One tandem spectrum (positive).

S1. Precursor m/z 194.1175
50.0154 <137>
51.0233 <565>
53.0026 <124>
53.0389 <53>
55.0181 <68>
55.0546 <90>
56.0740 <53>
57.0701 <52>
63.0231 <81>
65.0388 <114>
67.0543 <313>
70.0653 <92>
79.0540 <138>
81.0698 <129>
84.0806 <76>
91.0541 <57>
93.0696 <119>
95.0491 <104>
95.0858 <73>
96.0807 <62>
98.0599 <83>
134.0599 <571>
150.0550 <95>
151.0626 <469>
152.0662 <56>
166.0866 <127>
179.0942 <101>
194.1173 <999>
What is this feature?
Composition C11H16NO2+; not identified further. Retention time: 663 s.
Chance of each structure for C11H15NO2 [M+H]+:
  Ethyl 4-(dimethylamino)benzoate, CCOC(=O)c1ccc(N(C)C)cc1, p=0.12
  other, p=0.88
Peaks:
  m/z 194.1173 C11H16NO2+ (precursor)
  m/z 179.0942 C10H13NO2+•
  m/z 166.0866 C9H12NO2+
  m/z 151.0626 C8H9NO2+•
  m/z 150.0550 C8H8NO2+
  m/z 134.0599 C8H8NO+
  m/z 98.0599 C5H8NO+
  m/z 96.0807 C6H10N+
  m/z 95.0858 C7H11+
  m/z 95.0491 C6H7O+
  m/z 93.0696 C7H9+
  m/z 91.0541 C7H7+
  m/z 84.0806 C5H10N+
  m/z 81.0698 C6H9+
  m/z 79.0540 C6H7+
  m/z 70.0653 C4H8N+
  m/z 67.0543 C5H7+
  m/z 65.0388 C5H5+
  m/z 63.0231 C5H3+
  m/z 57.0701 C4H9+
  m/z 55.0546 C4H7+
  m/z 55.0181 C3H3O+
  m/z 53.0389 C4H5+
  m/z 53.0026 C3HO+
  m/z 51.0233 C4H3+
  m/z 50.0154 C4H2+•

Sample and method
Organism or sample type: Homo sapiens
Acquired on: Q Exactive
Clinical group: first episode psychosis
Material: plasma
Data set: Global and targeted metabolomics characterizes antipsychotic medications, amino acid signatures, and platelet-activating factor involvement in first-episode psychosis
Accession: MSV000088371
